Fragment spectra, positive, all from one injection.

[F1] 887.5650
<83.0866, 3>
<95.0867, 5> <C7H11+>
<119.0873, 3>
<137.1360, 3>
<184.0730, 7>
<203.1795, 7> <C15H23+>
<341.3075, 25> <C21H41O3+>
<627.5354, 100>
<628.5391, 43>
<629.5425, 10>
-> Ion C47H84O13P+, likely [M+H]+ of C47H83O13P; structure open. Class: Glycerophospholipids. Confidence 0.97. Retention time: 12.3 min.

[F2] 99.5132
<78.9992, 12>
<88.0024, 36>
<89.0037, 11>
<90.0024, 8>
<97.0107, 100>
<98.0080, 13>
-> No annotation. Retention time: 12.3 min.

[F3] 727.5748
<125.0035, 9>
<184.0746, 100> <C5H15NO4P+>
<185.0751, 3>
<287.2288, 3>
<299.0715, 3>
<685.3947, 4>
<685.4355, 7>
<686.4178, 4>
<724.4528, 3>
<727.5705, 19> <C41H80N2O6P+ (precursor)>
-> Lipid: SM 36:3;O2 (C41H79N2O6P, [M+H]+). Retention time: 12.3 min.

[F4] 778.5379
<125.0017, 5> <C2H6O4P+>
<184.0745, 100> <C5H15NO4P+>
<185.0754, 5>
<641.5856, 5> <C43H77O3+>
<693.9864, 10>
<736.0449, 3>
<774.6442, 3>
<775.6207, 4>
<776.6284, 3>
<778.5388, 24> <C44H77NO8P+ (precursor)>
-> phosphatidylcholine; PC 36:6; C44H76NO8P; [M+H]+. Retention time: 12.3 min.

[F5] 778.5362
<86.0963, 5> <C5H12N+>
<124.9995, 10> <C2H6O4P+>
<126.0237, 4>
<184.0734, 100> <C5H15NO4P+>
<185.0783, 6>
<462.2639, 3>
<480.2784, 5> <C22H43NO8P+>
<641.5803, 5>
<693.9979, 13>
<778.5329, 18>
-> Lipid: PC 36:6 (C44H76NO8P, [M+H]+). Retention time: 12.4 min.

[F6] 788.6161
<125.0005, 6> <C2H6O4P+>
<184.0744, 100> <C5H15NO4P+>
<185.0779, 6>
<648.5331, 3>
<649.5408, 2>
<786.6036, 11>
<788.6171, 14> <C44H87NO8P+ (precursor)>
-> Level 3: PC 36:1 | C44H86NO8P | [M+H]+. Retention time: 12.5 min.

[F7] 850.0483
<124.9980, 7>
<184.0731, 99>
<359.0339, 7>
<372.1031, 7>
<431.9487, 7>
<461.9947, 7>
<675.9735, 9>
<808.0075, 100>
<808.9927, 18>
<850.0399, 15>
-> No annotation. Retention time: 12.5 min.

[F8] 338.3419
<83.0865, 6> <C6H11+>
<97.1010, 7> <C7H13+>
<111.1175, 5> <C8H15+>
<128.1108, 4>
<149.1325, 4> <C11H17+>
<198.1855, 5> <C12H24NO+>
<303.3066, 6> <C22H39+ (H2O + NH3 lost)>
<321.3167, 12> <C22H41O+ (NH3 lost)>
<322.3208, 7>
<338.3422, 100> <C22H44NO+ (precursor)>
-> Ion C22H44NO+, likely [M+H]+ of C22H43NO; structure open. Class: Fatty Acyls. Confidence 0.93. Retention time: 12.5 min.

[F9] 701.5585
<125.0004, 5> <C2H6O4P+>
<184.0737, 100> <C5H15NO4P+>
<185.0778, 11>
<207.0346, 3>
<369.3577, 4>
<698.3532, 3>
<698.4164, 15>
<698.6907, 4>
<699.4088, 8>
<701.5599, 24> <C39H78N2O6P+ (precursor)>
-> Fragments are those of a sphingomyelin. Mass fits SM 34:2;O2, C39H77N2O6P, as [M+H]+. Only the total of carbons and double bonds is known. Retention time: 12.5 min.

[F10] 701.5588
<125.0011, 7> <C2H6O4P+>
<184.0155, 3>
<184.0742, 100> <C5H15NO4P+>
<299.0573, 3>
<333.2047, 3>
<579.9846, 3>
<697.4147, 4>
<698.4177, 17>
<699.4238, 5>
<701.5529, 18>
-> Lipid: SM 34:2;O2 (C39H77N2O6P, [M+H]+). Retention time: 12.6 min.

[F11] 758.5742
<86.0966, 5> <C5H12N+>
<125.0003, 7> <C2H6O4P+>
<184.0733, 100> <C5H15NO4P+>
<185.0769, 11>
<337.2695, 3>
<338.2774, 2>
<756.5431, 5>
<758.5786, 11> <C42H81NO8P+ (precursor)>
-> [M+H]+ of PC 34:2, C42H80NO8P (rule-based lipid annotation). Sum composition; the individual chains are not resolved. Retention time: 12.6 min.

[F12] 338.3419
<95.0882, 6>
<111.1165, 4> <C8H15+>
<123.1187, 6> <C9H15+>
<125.0963, 4> <C8H13O+>
<149.1324, 4> <C11H17+>
<212.2017, 4> <C13H26NO+>
<303.3048, 11> <C22H39+ (H2O + NH3 lost)>
<321.3160, 22> <C22H41O+ (NH3 lost)>
<322.3163, 4>
<338.3424, 100> <C22H44NO+ (precursor)>
-> Ion C22H44NO+, likely [M+H]+ of C22H43NO; structure open. Class: Fatty Acyls. Confidence 0.94. Retention time: 12.6 min.

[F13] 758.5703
<125.0003, 6> <C2H6O4P+>
<184.0731, 100> <C5H15NO4P+>
<185.0755, 6>
<337.2684, 3>
<617.5898, 4> <C41H77O3+>
<618.5902, 3>
<755.5438, 3>
<756.5320, 3>
<757.0284, 3>
<758.5670, 10> <C42H81NO8P+ (precursor)>
-> Level 3: PC 34:2 | C42H80NO8P | [M+H]+. Sum composition; the individual chains are not resolved. Retention time: 12.6 min.

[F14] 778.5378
<85.1024, 3>
<86.0972, 4> <C5H12N+>
<125.0004, 6> <C2H6O4P+>
<184.0742, 100> <C5H15NO4P+>
<185.0762, 10>
<641.5859, 6> <C43H77O3+>
<693.9937, 8>
<694.9904, 4>
<775.5881, 3>
<778.5375, 35> <C44H77NO8P+ (precursor)>
-> phosphatidylcholine; PC 36:6; C44H76NO8P; [M+H]+. Retention time: 12.7 min.

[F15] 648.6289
<252.2685, 16> <C17H34N+>
<262.2513, 22>
<264.2690, 100> <C18H34N+>
<265.2710, 28>
<282.2813, 18> <C18H36NO+>
<612.6098, 17> <C42H78NO+ (2 H2O lost)>
<630.6204, 85> <C42H80NO2+ (H2O lost)>
<631.6269, 35>
<632.6174, 14>
<646.6050, 9>
-> Fragments are those of a ceramide. Mass fits Cer 18:1;O2/24:1, C42H81NO3, as [M+H]+. Double-bond positions are not determined. Retention time: 12.7 min.

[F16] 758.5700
<125.0002, 8> <C2H6O4P+>
<184.0742, 100> <C5H15NO4P+>
<185.0774, 10>
<337.2744, 3>
<618.5810, 3>
<621.4919, 7>
<754.5296, 3>
<755.5426, 7>
<756.5397, 5>
<758.5695, 11> <C42H81NO8P+ (precursor)>
-> Fragments are those of a phosphatidylcholine. Mass fits PC 34:2, C42H80NO8P, as [M+H]+. Retention time: 12.7 min.

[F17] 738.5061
<81.0720, 10>
<149.0460, 9> <C5H9O5+>
<184.0720, 36>
<299.0589, 25>
<313.2705, 18>
<314.2802, 12>
<597.4908, 100> <C39H65O4+>
<598.4944, 51> <C35H69NO4P+>
<599.5038, 24>
<735.4904, 16>
-> The ion is C41H73NO8P+. Class: Glycerophospholipids. Confidence 0.97. Retention time: 12.7 min.

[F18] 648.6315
<252.2682, 7> <C17H34N+>
<262.2530, 22> <C18H32N+>
<263.2607, 7>
<264.2693, 100> <C18H34N+>
<265.2746, 19>
<282.2798, 13> <C18H36NO+>
<612.6109, 11> <C42H78NO+ (2 H2O lost)>
<630.6182, 69> <C42H80NO2+ (H2O lost)>
<631.6237, 21>
<632.6265, 9>
-> [M+H]+ of Cer 18:1;O2/24:1, C42H81NO3 (rule-based lipid annotation). Double-bond positions are not determined. Retention time: 12.7 min.

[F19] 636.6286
<95.0842, 5>
<137.0951, 7>
<252.2662, 12>
<264.2685, 100> <C18H34N+>
<265.2687, 13>
<282.2776, 9>
<283.2871, 6>
<600.5986, 9>
<618.6161, 39>
<619.6178, 10>
-> ceramide; Cer 18:1;O2/23:0; C41H81NO3; [M+H]+. Retention time: 12.7 min.

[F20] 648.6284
<252.2690, 8> <C17H34N+>
<262.2521, 24> <C18H32N+>
<264.2684, 100> <C18H34N+>
<265.2714, 25>
<280.2648, 6> <C18H34NO+>
<282.2774, 10>
<612.6028, 9>
<630.6189, 54> <C42H80NO2+ (H2O lost)>
<631.6223, 30>
<632.6380, 9>
-> Level 3: Cer 18:1;O2/24:1 | C42H81NO3 | [M+H]+. Double-bond positions are not determined. Retention time: 12.7 min.

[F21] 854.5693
<86.0970, 4> <C5H12N+>
<124.9999, 5> <C2H6O4P+>
<184.0743, 100> <C5H15NO4P+>
<185.0770, 8>
<299.0598, 5>
<355.0695, 5>
<371.1056, 4>
<373.0956, 3>
<808.0057, 4>
<854.5710, 31> <C50H81NO8P+ (precursor)>
-> Level 3: PC 42:10 | C50H80NO8P | [M+H]+. Retention time: 12.7 min.

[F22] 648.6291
<184.0758, 7>
<262.2507, 7>
<263.2581, 6>
<264.2691, 100> <C18H34N+>
<265.2700, 19>
<282.2790, 19> <C18H36NO+>
<612.6064, 11> <C42H78NO+ (2 H2O lost)>
<630.6188, 78> <C42H80NO2+ (H2O lost)>
<631.6264, 39>
<632.6257, 6>
-> [M+H]+ of Cer 18:1;O2/24:1, C42H81NO3 (rule-based lipid annotation). Retention time: 12.7 min.

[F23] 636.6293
<121.1016, 4> <C9H13+>
<123.1198, 5>
<250.2522, 7> <C17H32N+>
<252.2683, 19> <C17H34N+>
<264.2693, 100> <C18H34N+>
<265.2703, 35>
<282.2830, 7> <C18H36NO+>
<600.6039, 8>
<618.6185, 54> <C41H80NO2+ (H2O lost)>
<619.6193, 30>
-> [M+H]+ of Cer 18:1;O2/23:0, C41H81NO3 (rule-based lipid annotation). Double-bond positions are not determined. Retention time: 12.8 min.

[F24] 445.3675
<83.0860, 20> <C6H11+>
<111.1176, 19> <C8H15+>
<125.1331, 19> <C9H17+>
<139.0768, 100> <C8H11O2+>
<193.0876, 21> <C11H13O3+>
<289.2874, 39>
<307.3016, 52> <C21H39O+>
<417.3797, 20>
<427.3605, 23> <C29H47O2+ (H2O lost)>
<445.3694, 70> <C29H49O3+ (precursor)>
-> The ion is C29H49O3+. Confidence 0.98. Retention time: 12.8 min.
Chance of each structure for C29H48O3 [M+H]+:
CC(=CCC1=C(C)C(=O)C2(C)OC2(C)C1=O)CCCC(C)CCCC(C)CCCC(C)C 7%
Cc1c(C)c2c(c(C=O)c1O)CCC(C)(CCCC(C)CCCC(C)CCCC(C)C)O2 4%
not listed 89%

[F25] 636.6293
<135.1143, 3>
<252.2683, 10> <C17H34N+>
<264.2689, 100> <C18H34N+>
<265.2716, 15>
<282.2787, 14> <C18H36NO+>
<600.6017, 7>
<616.5992, 4>
<618.6143, 32>
<619.6234, 20>
<620.6129, 4>
-> ceramide; Cer 18:1;O2/23:0; C41H81NO3; [M+H]+. Retention time: 12.8 min.

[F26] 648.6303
<252.2699, 12> <C17H34N+>
<264.2689, 100> <C18H34N+>
<265.2725, 14>
<282.2805, 13> <C18H36NO+>
<600.6137, 3>
<612.6130, 8> <C42H78NO+ (2 H2O lost)>
<613.6127, 3>
<630.6155, 55>
<631.6201, 25>
<632.6290, 6>
-> Level 3: Cer 18:1;O2/24:1 | C42H81NO3 | [M+H]+. Double-bond positions are not determined. Retention time: 12.8 min.

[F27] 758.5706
<125.0001, 6> <C2H6O4P+>
<184.0738, 100> <C5H15NO4P+>
<185.0789, 7>
<758.5706, 29> <C42H81NO8P+ (precursor)>
-> PC 34:2, C42H80NO8P, [M+H]+; phosphatidylcholine by its class-specific fragments. Sum composition; the individual chains are not resolved. Retention time: 12.8 min.

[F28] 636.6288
<250.2515, 5>
<252.2685, 9> <C17H34N+>
<264.2686, 100> <C18H34N+>
<265.2724, 22>
<282.2781, 18>
<600.6064, 8> <C41H78NO+ (2 H2O lost)>
<601.6122, 4>
<618.6206, 40> <C41H80NO2+ (H2O lost)>
<619.6240, 16>
<620.6260, 6>
-> Level 3: Cer 18:1;O2/23:0 | C41H81NO3 | [M+H]+. Retention time: 12.8 min.

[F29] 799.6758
<125.0008, 9> <C2H6O4P+>
<184.0736, 100> <C5H15NO4P+>
<185.0782, 5>
<264.2693, 23> <C18H34N+>
<265.2722, 3>
<618.6189, 6>
<619.6211, 3>
<780.6718, 6>
<781.6762, 3>
<799.6689, 6> <C46H92N2O6P+ (precursor)>
-> [M+H]+ of SM 41:2;O2, C46H91N2O6P. Confidence 0.93. Retention time: 12.8 min.

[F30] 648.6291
<184.0743, 3>
<252.2673, 7>
<264.2691, 100> <C18H34N+>
<265.2722, 15>
<282.2804, 9> <C18H36NO+>
<612.6069, 10> <C42H78NO+ (2 H2O lost)>
<613.6138, 4>
<630.6180, 66> <C42H80NO2+ (H2O lost)>
<631.6212, 32>
<632.6269, 9>
-> ceramide; Cer 18:1;O2/24:1; C42H81NO3; [M+H]+. Retention time: 12.8 min.

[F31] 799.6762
<86.0969, 3>
<125.0008, 6> <C2H6O4P+>
<184.0741, 100> <C5H15NO4P+>
<185.0767, 5>
<264.2682, 16> <C18H34N+>
<618.6214, 3>
<619.6182, 2>
<780.6722, 3>
<781.6823, 3>
<799.6752, 3> <C46H92N2O6P+ (precursor)>
-> [M+H]+ of SM 41:2;O2, C46H91N2O6P. Confidence 0.94. Retention time: 12.9 min.

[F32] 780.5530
<86.0986, 2>
<125.0001, 8>
<184.0741, 100>
<185.0781, 7>
<641.5861, 6> <C41H78NaO3+>
<693.9915, 16>
<694.9857, 2>
<736.0363, 4>
<778.5379, 7>
<780.5519, 34> <C42H80NNaO8P+ (precursor)>
-> The ion is C42H80NNaO8P+. Class: Glycerophospholipids. This ion alone may not settle the call. Confidence 0.97. Retention time: 12.9 min.

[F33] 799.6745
<125.0001, 9>
<184.0740, 100> <C5H15NO4P+>
<185.0781, 4>
<264.2695, 11> <C18H34N+>
<265.2750, 3>
<618.6274, 3>
<780.6765, 3>
<799.6714, 2> <C46H92N2O6P+ (precursor)>
-> [M+H]+ of SM 41:2;O2, C46H91N2O6P (rule-based lipid annotation). Retention time: 12.9 min.

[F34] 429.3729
<137.0998, 5>
<149.0958, 8> <C10H13O+>
<163.1117, 15> <C11H15O+>
<165.0919, 75> <C10H13O2+>
<166.0965, 6>
<177.0928, 16> <C11H13O2+>
<191.1074, 8> <C12H15O2+>
<205.1219, 10> <C13H17O2+>
<219.1376, 7> <C14H19O2+>
<429.3732, 100> <C29H49O2+ (precursor)>
-> The ion is C29H49O2+. Class: Prenol lipids. Confidence 0.99. Retention time: 12.9 min.
Chance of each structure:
Cc1c(C)c2c(c(C)c1O)C=CC(C)(CCCC(C)CCCC(C)CCCC(C)C)O2 as [M+H]+ 12%
Tocopherylquinone, CC1=C(C)C(=O)C(CCC(C)(O)CCCC(C)CCCC(C)CCCC(C)C)=C(C)C1=O as [M+H-H2O]+ 9%
Cc1c(C)c2c(c(C)c1O)CCC(C)(CCCC(C)CCCC(C)CCCC(C)(C)O)O2 as [M+H-H2O]+ 4%
13-hydroxy-alpha-tocopherol, Cc1c(C)c2c(c(C)c1O)CCC(C)(CCCC(C)CCCC(C)CCCC(C)CO)O2 as [M+H-H2O]+ 3%
not listed 72%

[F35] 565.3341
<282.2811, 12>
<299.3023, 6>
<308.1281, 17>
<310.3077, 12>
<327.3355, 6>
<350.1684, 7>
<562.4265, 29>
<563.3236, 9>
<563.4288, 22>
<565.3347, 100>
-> Not annotated. Retention time: 13.0 min.

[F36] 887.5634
<131.0876, 4>
<184.0708, 10>
<269.2274, 5> <C20H29+>
<341.3063, 22> <C21H41O3+>
<342.3055, 6>
<627.5345, 100>
<628.5354, 43>
<629.5543, 21> <C41H73O4+>
<843.9694, 7>
<885.5666, 4>
-> Ion C47H84O13P+, likely [M+H]+ of C47H83O13P; structure open. Class: Glycerophospholipids. Confidence 0.95. Retention time: 13.0 min.

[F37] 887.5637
<85.1023, 3>
<95.0873, 6> <C7H11+>
<97.1017, 4> <C7H13+>
<203.1831, 6>
<341.3058, 19> <C21H41O3+>
<342.3076, 6>
<627.5371, 100> <C41H71O4+>
<628.5397, 40>
<629.5446, 16>
<630.5482, 5>
-> Ion C47H84O13P+, likely [M+H]+ of C47H83O13P; structure open. Class: Glycerophospholipids. Confidence 0.97. Retention time: 13.2 min.

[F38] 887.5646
<81.0702, 3>
<119.0862, 4>
<203.1783, 4>
<269.2256, 3>
<341.3040, 23> <C21H41O3+>
<342.3074, 5>
<627.5341, 100>
<628.5383, 47>
<629.5476, 18>
<630.5522, 6>
-> Ion C47H84O13P+, likely [M+H]+ of C47H83O13P; structure open. Class: Glycerophospholipids. Confidence 0.97. Retention time: 13.2 min.

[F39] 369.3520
<95.0865, 16> <C7H11+>
<109.1006, 11> <C8H13+>
<119.0855, 11> <C9H11+>
<121.1017, 13> <C9H13+>
<135.1169, 19> <C10H15+>
<147.1167, 33> <C11H15+>
<149.1366, 11>
<161.1328, 25> <C12H17+>
<175.1503, 13> <C13H19+>
<369.3512, 100> <C27H45+ (precursor)>
-> The ion is C27H45+. Class: Steroids and steroid derivatives. Confidence 0.97. Retention time: 13.3 min.

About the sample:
Organism or sample type: Mus musculus
Acquired on: maXis 4G
Material: peripheral blood plasma
Dose: undiluted
Setting: germ-free
Extract: methanol
Project: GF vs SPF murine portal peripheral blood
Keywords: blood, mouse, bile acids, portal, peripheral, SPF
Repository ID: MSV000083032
